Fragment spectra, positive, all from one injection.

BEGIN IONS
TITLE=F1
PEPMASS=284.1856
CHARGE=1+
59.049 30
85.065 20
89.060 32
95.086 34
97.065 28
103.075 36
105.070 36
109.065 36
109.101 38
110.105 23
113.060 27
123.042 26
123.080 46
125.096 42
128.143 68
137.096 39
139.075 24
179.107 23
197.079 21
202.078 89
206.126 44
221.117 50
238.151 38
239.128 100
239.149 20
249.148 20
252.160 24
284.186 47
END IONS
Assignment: Ion formula C15H26NO4+; adduct and structure open. Eluted at 5.8 min.
Peak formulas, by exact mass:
  284.186: precursor
  252.160: C14H22NO3+
  249.148: C15H21O3+
  239.128: C13H19O4+
  221.117: C13H17O3+
  179.107: C11H15O2+
  139.075: C8H11O2+
  113.060: C6H9O2+
  109.101: C8H13+
  109.065: C7H9O+
  105.070: C8H9+
  103.075: C5H11O2+
  97.065: C6H9O+
  95.086: C7H11+
  85.065: C5H9O+
  59.049: C3H7O+

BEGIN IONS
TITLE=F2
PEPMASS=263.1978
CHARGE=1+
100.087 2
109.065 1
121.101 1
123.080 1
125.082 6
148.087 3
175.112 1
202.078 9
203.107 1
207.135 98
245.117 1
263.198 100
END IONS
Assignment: Likely formula C13H22N6 ([M+H]+, ion C13H23N6+). Class: Triazines. Eluted at 5.8 min.
Peak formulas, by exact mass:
  263.198: precursor
  207.135: C9H15N6+
  125.082: C5H9N4+
Ranked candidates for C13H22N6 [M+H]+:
  CC(C)(C)Nc1nc(NC2CC2)nc(NC2CC2)n1 (in silico) (0.16)
  C=CCNc1nc(NCC=C)nc(NC(C)(C)C)n1 (in silico) (0.03)
  other (0.81)

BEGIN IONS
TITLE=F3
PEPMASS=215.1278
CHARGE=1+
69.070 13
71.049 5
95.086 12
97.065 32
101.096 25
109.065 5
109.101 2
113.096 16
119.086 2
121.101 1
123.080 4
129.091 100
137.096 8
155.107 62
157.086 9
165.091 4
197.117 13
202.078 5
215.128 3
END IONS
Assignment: Ion formula C11H19O4+; adduct and structure open. Eluted at 5.9 min.
Peak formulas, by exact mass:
  215.128: precursor
  197.117: C11H17O3+
  157.086: C8H13O3+
  155.107: C9H15O2+
  129.091: C7H13O2+
  113.096: C7H13O+
  109.065: C7H9O+
  101.096: C6H13O+
  97.065: C6H9O+
  95.086: C7H11+
  71.049: C4H7O+
  69.070: C5H9+

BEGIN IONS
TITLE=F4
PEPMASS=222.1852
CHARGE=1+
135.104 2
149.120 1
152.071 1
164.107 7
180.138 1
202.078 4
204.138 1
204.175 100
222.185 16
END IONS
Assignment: Likely formula C14H23NO ([M+H]+, ion C14H24NO+). Eluted at 5.9 min.
Peak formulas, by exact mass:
  222.185: precursor
  204.175: C14H22N+
  164.107: C10H14NO+

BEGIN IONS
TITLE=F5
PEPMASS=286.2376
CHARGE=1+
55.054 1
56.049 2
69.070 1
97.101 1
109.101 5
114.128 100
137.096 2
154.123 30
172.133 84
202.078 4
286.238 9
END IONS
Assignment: Likely formula C16H31NO3 ([M+H]+, ion C16H32NO3+). Eluted at 5.9 min.
Peak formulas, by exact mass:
  286.238: precursor
  172.133: C9H18NO2+
  154.123: C9H16NO+
  114.128: C7H16N+
  109.101: C8H13+

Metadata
Source given for the study: environmental samples
This injection: material: algae extract; method: laboratory 19; extract: PPL solid-phase extraction
Data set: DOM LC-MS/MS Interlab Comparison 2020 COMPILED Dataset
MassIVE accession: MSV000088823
